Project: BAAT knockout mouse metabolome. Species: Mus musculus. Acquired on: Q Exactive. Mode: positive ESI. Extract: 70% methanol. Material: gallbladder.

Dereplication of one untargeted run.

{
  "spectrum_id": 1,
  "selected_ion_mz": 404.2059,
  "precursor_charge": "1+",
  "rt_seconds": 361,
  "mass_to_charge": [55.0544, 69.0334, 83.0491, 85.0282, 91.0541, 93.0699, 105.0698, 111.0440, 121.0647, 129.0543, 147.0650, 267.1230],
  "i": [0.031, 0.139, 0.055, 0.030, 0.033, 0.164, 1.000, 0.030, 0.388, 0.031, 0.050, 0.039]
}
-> Ion C22H30NO6+, likely [M+NH4]+ of C22H26O6; structure open. Confidence 0.97.
Candidates for C22H26O6 [M+NH4]+, with the chance of each: Cc1ccc(C2OC3COC(c4ccc(C)cc4)OC3C(C(O)CO)O2)cc1 0.47; Cc1ccc(C2OCC(C(O)C(O)C3COC(c4ccc(C)cc4)O3)O2)cc1 0.09; Cc1ccccc1C1OC2COC(c3ccccc3C)OC2C(C(O)CO)O1 0.04; Cc1ccc(C2OCC(C3OC(c4ccc(C)cc4)OC3C(O)CO)O2)cc1 0.03; other 0.37
Peaks: 147.0650 C6H11O4+; 121.0647 C8H9O+; 105.0698 C8H9+; 93.0699 C7H9+; 83.0491 C5H7O+; 69.0334 C4H5O+

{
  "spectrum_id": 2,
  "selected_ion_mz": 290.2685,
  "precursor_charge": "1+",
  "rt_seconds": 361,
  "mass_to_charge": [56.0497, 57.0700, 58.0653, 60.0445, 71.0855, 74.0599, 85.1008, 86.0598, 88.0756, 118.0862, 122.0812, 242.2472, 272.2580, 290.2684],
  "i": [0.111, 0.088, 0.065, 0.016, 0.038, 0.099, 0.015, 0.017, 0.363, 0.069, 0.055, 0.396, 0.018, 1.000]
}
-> The ion is C16H36NO3+. Confidence 0.99.
Peaks: 290.2684 C16H36NO3+ (precursor); 272.2580 C16H34NO2+; 242.2472 C15H32NO+; 122.0812 C4H12NO3+; 118.0862 C5H12NO2+; 88.0756 C4H10NO+; 86.0598 C4H8NO+; 74.0599 C3H8NO+; 71.0855 C5H11+; 60.0445 C2H6NO+; 58.0653 C3H8N+; 57.0700 C4H9+; 56.0497 C3H6N+

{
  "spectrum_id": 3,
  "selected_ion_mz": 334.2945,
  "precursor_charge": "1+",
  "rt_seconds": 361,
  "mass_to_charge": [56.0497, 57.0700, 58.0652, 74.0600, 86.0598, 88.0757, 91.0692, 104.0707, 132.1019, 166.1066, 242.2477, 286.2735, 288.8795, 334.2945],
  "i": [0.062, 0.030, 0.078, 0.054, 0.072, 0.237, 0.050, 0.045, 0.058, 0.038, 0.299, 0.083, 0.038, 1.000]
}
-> The ion is C18H40NO4+. Class: Organonitrogen compounds. Confidence 0.97.
Peaks: 334.2945 C18H40NO4+ (precursor); 286.2735 C17H36NO2+; 242.2477 C15H32NO+; 166.1066 C6H16NO4+; 132.1019 C6H14NO2+; 104.0707 C4H10NO2+; 88.0757 C4H10NO+; 86.0598 C4H8NO+; 74.0600 C3H8NO+; 58.0652 C3H8N+; 57.0700 C4H9+; 56.0497 C3H6N+

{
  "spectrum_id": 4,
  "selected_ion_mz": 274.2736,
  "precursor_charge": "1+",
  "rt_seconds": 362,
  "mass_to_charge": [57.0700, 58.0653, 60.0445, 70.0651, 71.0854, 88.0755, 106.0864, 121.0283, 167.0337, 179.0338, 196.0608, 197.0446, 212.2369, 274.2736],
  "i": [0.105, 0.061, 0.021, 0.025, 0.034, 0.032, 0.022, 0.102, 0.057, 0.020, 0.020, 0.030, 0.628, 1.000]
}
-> Ion C16H36NO2+, likely [M+H]+ of C16H35NO2; structure open. Confidence 0.96.
Candidates for C16H35NO2 [M+H]+, with the chance of each: 2-[2-(dodecylamino)ethoxy]ethanol, CCCCCCCCCCCCNCCOCCO 0.08; Lauryldiethanolamine, CCCCCCCCCCCCN(CCO)CCO 0.05; other 0.87
Peaks: 274.2736 C16H36NO2+ (precursor); 212.2369 C14H30N+; 88.0755 C4H10NO+; 71.0854 C5H11+; 58.0653 C3H8N+; 57.0700 C4H9+

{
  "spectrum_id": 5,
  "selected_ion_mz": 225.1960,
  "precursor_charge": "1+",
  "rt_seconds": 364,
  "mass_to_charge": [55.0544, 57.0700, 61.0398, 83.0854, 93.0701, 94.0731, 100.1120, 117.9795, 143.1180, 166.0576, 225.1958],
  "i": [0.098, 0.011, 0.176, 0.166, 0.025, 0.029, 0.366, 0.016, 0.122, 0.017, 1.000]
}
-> Putatively Dicyclohexylurea (C13H24N2O, [M+H]+): O=C(NC1CCCCC1)NC1CCCCC1.
Peaks: 225.1958 C13H25N2O+ (precursor); 143.1180 C7H15N2O+ from *NC(=O)NC1CCCCC1; 100.1120 C6H14N+ from *NC1CCCCC1; 83.0854 C6H11+ from *C1CCCCC1; 55.0544 C4H7+

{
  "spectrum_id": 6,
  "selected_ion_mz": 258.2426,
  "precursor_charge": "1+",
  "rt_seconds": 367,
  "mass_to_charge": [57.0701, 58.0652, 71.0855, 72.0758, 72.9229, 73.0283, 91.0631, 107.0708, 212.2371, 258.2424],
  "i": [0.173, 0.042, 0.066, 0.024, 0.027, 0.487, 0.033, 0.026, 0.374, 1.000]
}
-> Ion C15H32NO2+, likely [M+H]+ of C15H31NO2; structure open. Confidence 0.85.
Peaks: 258.2424 C15H32NO2+ (precursor); 212.2371 C14H30N+; 73.0283 C3H5O2+; 71.0855 C5H11+; 58.0652 C3H8N+; 57.0701 C4H9+

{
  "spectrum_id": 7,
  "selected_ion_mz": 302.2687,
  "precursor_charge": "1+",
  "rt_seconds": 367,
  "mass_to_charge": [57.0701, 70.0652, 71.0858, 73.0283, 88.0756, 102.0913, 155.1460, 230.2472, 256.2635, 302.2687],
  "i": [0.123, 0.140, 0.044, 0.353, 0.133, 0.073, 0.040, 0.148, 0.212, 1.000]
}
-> Ion C17H36NO3+, likely [M+H]+ of C17H35NO3; structure open. Confidence 0.76.
Peaks: 302.2687 C17H36NO3+ (precursor); 256.2635 C16H34NO+; 230.2472 C14H32NO+; 102.0913 C5H12NO+; 88.0756 C4H10NO+; 73.0283 C3H5O2+; 71.0858 C5H11+; 70.0652 C4H8N+; 57.0701 C4H9+

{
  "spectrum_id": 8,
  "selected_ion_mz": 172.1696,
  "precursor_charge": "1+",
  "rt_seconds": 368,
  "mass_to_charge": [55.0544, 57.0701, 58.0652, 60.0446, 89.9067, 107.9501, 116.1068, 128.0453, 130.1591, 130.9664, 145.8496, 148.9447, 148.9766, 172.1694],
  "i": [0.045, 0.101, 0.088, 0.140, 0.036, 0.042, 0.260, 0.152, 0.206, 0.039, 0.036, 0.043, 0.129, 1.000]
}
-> Ion C10H22NO+, likely [M+H]+ of C10H21NO; structure open. Class: Carboxylic acids and derivatives. Confidence 0.94.
Candidates for C10H21NO [M+H]+, with the chance of each: N,N-Dibutylacetamide, CCCCN(CCCC)C(C)=O 0.12; other 0.88
Peaks: 172.1694 C10H22NO+ (precursor); 130.1591 C8H20N+; 116.1068 C6H14NO+; 60.0446 C2H6NO+; 58.0652 C3H8N+; 57.0701 C4H9+; 55.0544 C4H7+

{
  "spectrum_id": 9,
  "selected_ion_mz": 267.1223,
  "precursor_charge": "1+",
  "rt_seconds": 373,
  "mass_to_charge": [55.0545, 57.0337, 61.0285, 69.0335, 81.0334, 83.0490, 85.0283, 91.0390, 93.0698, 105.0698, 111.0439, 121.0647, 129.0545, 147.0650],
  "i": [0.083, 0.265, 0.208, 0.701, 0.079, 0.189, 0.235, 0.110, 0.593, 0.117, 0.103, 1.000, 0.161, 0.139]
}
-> The ion is C14H19O5+. Confidence 1.00.
Peaks: 147.0650 C6H11O4+; 129.0545 C6H9O3+; 121.0647 C8H9O+; 111.0439 C6H7O2+; 105.0698 C8H9+; 93.0698 C7H9+; 91.0390 C3H7O3+; 85.0283 C4H5O2+; 83.0490 C5H7O+; 81.0334 C5H5O+; 69.0335 C4H5O+; 61.0285 C2H5O2+; 57.0337 C3H5O+; 55.0545 C4H7+

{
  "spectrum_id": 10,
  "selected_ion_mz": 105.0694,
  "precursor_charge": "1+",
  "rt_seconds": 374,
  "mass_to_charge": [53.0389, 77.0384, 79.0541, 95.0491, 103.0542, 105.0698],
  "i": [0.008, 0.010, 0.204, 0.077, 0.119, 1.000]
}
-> The ion is C8H9+. Confidence 1.00.
Peaks: 105.0698 C8H9+ (precursor); 79.0541 C6H7+; 77.0384 C6H5+; 53.0389 C4H5+

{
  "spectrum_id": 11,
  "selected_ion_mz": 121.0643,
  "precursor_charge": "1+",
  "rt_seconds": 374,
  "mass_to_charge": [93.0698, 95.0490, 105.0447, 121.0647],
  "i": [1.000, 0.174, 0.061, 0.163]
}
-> The ion is C8H9O+. Confidence 1.00.
Peaks: 121.0647 C8H9O+ (precursor); 95.0490 C6H7O+; 93.0698 C7H9+

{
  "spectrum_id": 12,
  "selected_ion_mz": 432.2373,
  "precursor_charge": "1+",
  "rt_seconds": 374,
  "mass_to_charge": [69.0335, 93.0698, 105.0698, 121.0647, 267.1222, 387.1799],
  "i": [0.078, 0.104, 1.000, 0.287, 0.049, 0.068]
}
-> Tentative composition C24H34NO6+. Confidence 0.85.
Peaks: 387.1799 C22H27O6+; 267.1222 C14H19O5+; 121.0647 C8H9O+; 105.0698 C8H9+; 93.0698 C7H9+; 69.0335 C4H5O+

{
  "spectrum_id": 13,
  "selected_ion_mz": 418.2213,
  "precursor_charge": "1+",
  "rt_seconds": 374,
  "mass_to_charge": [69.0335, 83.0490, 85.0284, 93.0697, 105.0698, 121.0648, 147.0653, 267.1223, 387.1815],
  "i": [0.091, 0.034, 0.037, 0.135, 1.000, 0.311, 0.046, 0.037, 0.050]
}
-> Formula only (level 4): C22H29N5O2, [M+Na]+.
Peaks: 121.0648 C8H9O+; 105.0698 C8H9+; 93.0697 C7H9+; 69.0335 C4H5O+

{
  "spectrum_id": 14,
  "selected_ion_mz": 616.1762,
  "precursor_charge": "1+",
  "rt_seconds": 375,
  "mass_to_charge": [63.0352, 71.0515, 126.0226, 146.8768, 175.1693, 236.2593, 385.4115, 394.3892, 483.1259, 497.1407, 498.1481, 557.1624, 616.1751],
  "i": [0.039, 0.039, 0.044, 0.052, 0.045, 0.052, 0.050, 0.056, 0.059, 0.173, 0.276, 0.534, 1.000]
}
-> Unassigned.

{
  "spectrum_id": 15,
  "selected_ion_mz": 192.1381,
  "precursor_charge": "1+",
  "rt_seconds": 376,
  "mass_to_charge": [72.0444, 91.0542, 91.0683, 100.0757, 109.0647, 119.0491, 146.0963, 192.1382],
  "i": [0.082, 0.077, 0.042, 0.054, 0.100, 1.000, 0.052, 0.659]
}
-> [M+H]+, C12H17NO, CCN(CC)C(=O)c1cccc(C)c1, DEET [level 2].
Peaks: 192.1382 C12H18NO+ (precursor); 119.0491 C8H7O+ from *C(=O)c1cccc(C)c1; 109.0647 C7H9O+; 100.0757 C5H10NO+ from *C(=O)N(CC)CC; 91.0542 C7H7+ from *c1cccc(C)c1; 72.0444 C3H6NO+

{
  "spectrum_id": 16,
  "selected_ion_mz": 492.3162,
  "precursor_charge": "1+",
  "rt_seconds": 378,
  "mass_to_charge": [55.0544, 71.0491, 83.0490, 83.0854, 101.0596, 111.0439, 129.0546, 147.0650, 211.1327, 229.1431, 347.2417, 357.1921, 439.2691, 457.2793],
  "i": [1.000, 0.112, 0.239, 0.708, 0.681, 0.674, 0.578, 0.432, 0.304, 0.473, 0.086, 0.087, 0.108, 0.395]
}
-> Ion C24H46NO9+, likely [M+NH4]+ of C24H42O9; structure open. Confidence 0.99.
Candidates for C24H42O9 [M+NH4]+, with the chance of each: O=C(O)CCCCC(=O)OCCCCCCOC(=O)CCCCC(=O)OCCCCCCO (in silico) 0.20; other 0.80
Peaks: 457.2793 C24H41O8+; 439.2691 C24H39O7+; 347.2417 C18H35O6+; 229.1431 C12H21O4+; 211.1327 C12H19O3+; 147.0650 C6H11O4+; 129.0546 C6H9O3+; 111.0439 C6H7O2+; 101.0596 C5H9O2+; 83.0854 C6H11+; 83.0490 C5H7O+; 71.0491 C4H7O+; 55.0544 C4H7+

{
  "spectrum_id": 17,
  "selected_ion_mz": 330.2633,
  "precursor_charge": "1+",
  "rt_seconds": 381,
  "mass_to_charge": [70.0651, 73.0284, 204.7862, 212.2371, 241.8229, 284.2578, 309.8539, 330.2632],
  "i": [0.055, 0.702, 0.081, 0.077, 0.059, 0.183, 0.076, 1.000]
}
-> The ion is C18H36NO4+. Confidence 0.99.
Peaks: 330.2632 C18H36NO4+ (precursor); 284.2578 C17H34NO2+; 212.2371 C14H30N+; 73.0284 C3H5O2+; 70.0651 C4H8N+

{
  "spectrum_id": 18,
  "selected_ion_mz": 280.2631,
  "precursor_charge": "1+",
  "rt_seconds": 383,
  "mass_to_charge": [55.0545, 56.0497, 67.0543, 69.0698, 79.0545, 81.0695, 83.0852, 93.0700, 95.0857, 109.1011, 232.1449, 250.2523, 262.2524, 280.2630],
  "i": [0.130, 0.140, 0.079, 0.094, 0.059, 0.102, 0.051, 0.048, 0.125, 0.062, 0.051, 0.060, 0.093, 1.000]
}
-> The ion is C18H34NO+. Confidence 0.99.
Peaks: 280.2630 C18H34NO+ (precursor); 262.2524 C18H32N+; 250.2523 C17H32N+; 109.1011 C8H13+; 95.0857 C7H11+; 93.0700 C7H9+; 83.0852 C6H11+; 81.0695 C6H9+; 79.0545 C6H7+; 69.0698 C5H9+; 67.0543 C5H7+; 56.0497 C3H6N+; 55.0545 C4H7+

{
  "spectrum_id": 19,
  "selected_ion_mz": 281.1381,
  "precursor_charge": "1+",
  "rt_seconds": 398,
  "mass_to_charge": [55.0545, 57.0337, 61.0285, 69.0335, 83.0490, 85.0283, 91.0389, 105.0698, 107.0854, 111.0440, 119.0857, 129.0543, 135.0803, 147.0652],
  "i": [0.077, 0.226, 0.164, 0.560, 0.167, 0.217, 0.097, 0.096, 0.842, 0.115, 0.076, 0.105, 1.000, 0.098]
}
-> The ion is C15H21O5+. Confidence 1.00.
Candidates for C15H22O6 [M+H-H2O]+, with the chance of each: Cc1ccc(C2OC(CO)C(O)C(C(O)CO)O2)cc1C 0.27; Cc1ccc(C2OCC(O)C(C(O)C(O)CO)O2)cc1C 0.09; Cc1ccc(C2OCC(O)C(C(O)C(O)CO)O2)c(C)c1 0.07; other 0.57
Peaks: 147.0652 C6H11O4+; 135.0803 C9H11O+; 129.0543 C6H9O3+; 119.0857 C9H11+; 111.0440 C6H7O2+; 107.0854 C8H11+; 105.0698 C8H9+; 91.0389 C3H7O3+; 85.0283 C4H5O2+; 83.0490 C5H7O+; 69.0335 C4H5O+; 61.0285 C2H5O2+; 57.0337 C3H5O+; 55.0545 C4H7+

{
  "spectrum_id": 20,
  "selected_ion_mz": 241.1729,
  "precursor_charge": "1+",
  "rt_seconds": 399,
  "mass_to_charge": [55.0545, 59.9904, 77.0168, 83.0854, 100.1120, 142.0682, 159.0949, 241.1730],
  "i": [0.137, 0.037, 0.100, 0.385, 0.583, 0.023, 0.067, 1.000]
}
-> [M+H]+ of N,N'-Dicyclohexylthiourea (C13H24N2S); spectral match. S=C(NC1CCCCC1)NC1CCCCC1.
Peaks: 241.1730 C13H25N2S+ (precursor); 159.0949 C7H15N2S+ from *NC(=S)NC1CCCCC1; 142.0682 C7H12NS+ from *C(=S)NC1CCCCC1; 100.1120 C6H14N+ from *NC1CCCCC1; 83.0854 C6H11+ from *C1CCCCC1; 59.9904 CH2NS+; 55.0545 C4H7+

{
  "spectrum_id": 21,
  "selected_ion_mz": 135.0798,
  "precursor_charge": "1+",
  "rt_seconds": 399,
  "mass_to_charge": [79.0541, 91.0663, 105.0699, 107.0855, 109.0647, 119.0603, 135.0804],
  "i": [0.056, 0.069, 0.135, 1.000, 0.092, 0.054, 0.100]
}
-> The ion is C9H11O+. Possibly formed in the source. Confidence 1.00.
Peaks: 135.0804 C9H11O+ (precursor); 109.0647 C7H9O+; 107.0855 C8H11+; 105.0699 C8H9+; 79.0541 C6H7+

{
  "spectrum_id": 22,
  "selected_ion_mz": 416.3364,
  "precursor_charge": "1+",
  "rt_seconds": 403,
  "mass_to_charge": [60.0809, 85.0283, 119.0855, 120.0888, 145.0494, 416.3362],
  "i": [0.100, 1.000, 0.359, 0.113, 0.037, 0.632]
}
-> Level 3: CAR 16:0;O | C23H45NO5 | [M+H]+.
Peaks: 416.3362 C23H46NO5+ (precursor); 119.0855 C9H11+; 85.0283 C4H5O2+; 60.0809 C3H10N+

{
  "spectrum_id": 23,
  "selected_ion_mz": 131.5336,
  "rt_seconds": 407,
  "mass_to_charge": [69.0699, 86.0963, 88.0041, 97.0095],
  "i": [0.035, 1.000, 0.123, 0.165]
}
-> No annotation.

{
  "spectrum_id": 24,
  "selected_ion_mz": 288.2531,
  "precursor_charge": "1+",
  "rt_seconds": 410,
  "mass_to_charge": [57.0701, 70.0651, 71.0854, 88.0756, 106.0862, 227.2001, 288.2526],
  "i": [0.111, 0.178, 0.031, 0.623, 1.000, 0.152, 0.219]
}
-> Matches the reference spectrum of Lauryl diethanolamide. Formula C16H33NO3, ion [M+H]+, structure CCCCCCCCCCCC(=O)N(CCO)CCO. Chain, branch and double-bond positions are not determined.
Peaks: 288.2526 C16H34NO3+ (precursor); 227.2001 C14H27O2+; 106.0862 C4H12NO2+; 88.0756 C4H10NO+; 71.0854 C5H11+; 70.0651 C4H8N+; 57.0701 C4H9+

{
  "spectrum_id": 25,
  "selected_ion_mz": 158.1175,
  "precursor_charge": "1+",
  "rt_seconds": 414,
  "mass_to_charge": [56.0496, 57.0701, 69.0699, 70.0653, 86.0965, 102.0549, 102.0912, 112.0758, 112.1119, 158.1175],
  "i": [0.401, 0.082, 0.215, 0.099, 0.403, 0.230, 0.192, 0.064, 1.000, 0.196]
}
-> Ion C8H16NO2+, likely [M+H]+ of C8H15NO2; structure open. Confidence 0.86.
Candidates for C8H15NO2 [M+H]+, with the chance of each: 2-(ethenylamino)-4-methylpentanoic acid, C=CNC(CC(C)C)C(=O)O 0.13; 2-methyl-4-(2-methylpropyl)-1,3-oxazolidin-5-one, CC(C)CC1NC(C)OC1=O 0.04; other 0.83
Peaks: 158.1175 C8H16NO2+ (precursor); 112.1119 C7H14N+; 112.0758 C6H10NO+; 102.0912 C5H12NO+; 102.0549 C4H8NO2+; 86.0965 C5H12N+; 70.0653 C4H8N+; 69.0699 C5H9+; 57.0701 C4H9+; 56.0496 C3H6N+

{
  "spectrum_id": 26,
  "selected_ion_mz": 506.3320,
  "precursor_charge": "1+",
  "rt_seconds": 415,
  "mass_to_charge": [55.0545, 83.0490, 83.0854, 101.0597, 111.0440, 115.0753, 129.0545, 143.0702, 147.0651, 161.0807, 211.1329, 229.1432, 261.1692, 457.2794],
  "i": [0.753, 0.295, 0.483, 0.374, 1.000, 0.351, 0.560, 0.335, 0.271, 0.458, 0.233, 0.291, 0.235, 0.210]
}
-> Ion C25H48NO9+, likely [M+NH4]+ of C25H44O9; structure open. Confidence 0.98.
Candidates for C25H44O9 [M+NH4]+, with the chance of each: COC(=O)CCCCC(=O)OCCCCCCOC(=O)CCCCC(=O)OCCCCCCO (in silico) 0.15; other 0.85
Peaks: 457.2794 C24H41O8+; 261.1692 C13H25O5+; 229.1432 C12H21O4+; 211.1329 C12H19O3+; 161.0807 C7H13O4+; 147.0651 C6H11O4+; 143.0702 C7H11O3+; 129.0545 C6H9O3+; 115.0753 C6H11O2+; 111.0440 C6H7O2+; 101.0597 C5H9O2+; 83.0854 C6H11+; 83.0490 C5H7O+; 55.0545 C4H7+

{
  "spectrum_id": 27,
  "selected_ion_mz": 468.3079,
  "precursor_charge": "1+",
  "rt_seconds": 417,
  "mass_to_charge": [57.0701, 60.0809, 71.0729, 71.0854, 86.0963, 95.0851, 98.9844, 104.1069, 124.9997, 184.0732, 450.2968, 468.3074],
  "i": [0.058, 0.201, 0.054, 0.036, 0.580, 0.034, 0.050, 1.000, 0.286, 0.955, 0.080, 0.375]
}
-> [M+H]+ of LPC 14:0, C22H46NO7P (rule-based lipid annotation). Branching and the place of the chain on the backbone are not determined.
Peaks: 468.3074 C22H47NO7P+ (precursor); 450.2968 C22H45NO6P+; 184.0732 C5H15NO4P+; 124.9997 C2H6O4P+; 104.1069 C5H14NO+; 98.9844 H4O4P+; 86.0963 C5H12N+; 60.0809 C3H10N+; 57.0701 C4H9+

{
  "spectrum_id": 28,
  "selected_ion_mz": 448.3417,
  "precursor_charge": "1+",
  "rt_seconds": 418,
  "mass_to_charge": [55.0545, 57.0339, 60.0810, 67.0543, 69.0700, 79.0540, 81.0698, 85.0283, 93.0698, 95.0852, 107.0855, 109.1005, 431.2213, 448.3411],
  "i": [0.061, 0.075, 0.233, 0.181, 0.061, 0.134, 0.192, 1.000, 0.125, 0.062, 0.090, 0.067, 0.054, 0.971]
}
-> [M+H]+ of CAR 20:4, C27H45NO4; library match, given at the level the spectrum supports.
Peaks: 448.3411 C27H46NO4+ (precursor); 109.1005 C8H13+; 107.0855 C8H11+; 95.0852 C7H11+; 93.0698 C7H9+; 85.0283 C4H5O2+; 81.0698 C6H9+; 79.0540 C6H7+; 69.0700 C5H9+; 67.0543 C5H7+; 60.0810 C3H10N+; 57.0339 C3H5O+

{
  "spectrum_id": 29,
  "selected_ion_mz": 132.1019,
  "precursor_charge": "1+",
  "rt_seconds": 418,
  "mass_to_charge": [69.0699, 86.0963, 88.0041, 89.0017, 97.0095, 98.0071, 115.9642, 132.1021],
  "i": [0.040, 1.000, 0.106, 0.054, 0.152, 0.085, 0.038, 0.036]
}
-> Ion C6H14NO2+, likely [M+H]+ of C6H13NO2; structure open. Confidence 1.00.
Candidates for C6H13NO2 [M+H]+, with the chance of each: Leucine, CC(C)CC(N)C(=O)O 0.13; Isoleucine, CCC(C)C(N)C(=O)O 0.06; Norleucine, CCCCC(N)C(=O)O 0.04; other 0.77
Peaks: 132.1021 C6H14NO2+ (precursor); 86.0963 C5H12N+

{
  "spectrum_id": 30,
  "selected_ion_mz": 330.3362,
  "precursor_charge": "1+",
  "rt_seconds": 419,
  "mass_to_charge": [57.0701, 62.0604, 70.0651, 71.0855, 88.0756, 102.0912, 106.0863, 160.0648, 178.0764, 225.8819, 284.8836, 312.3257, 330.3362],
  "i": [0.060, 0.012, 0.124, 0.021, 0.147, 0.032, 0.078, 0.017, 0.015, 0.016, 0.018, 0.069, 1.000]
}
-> The ion is C20H44NO2+. Confidence 1.00.
Peaks: 330.3362 C20H44NO2+ (precursor); 312.3257 C20H42NO+; 71.0855 C5H11+; 57.0701 C4H9+
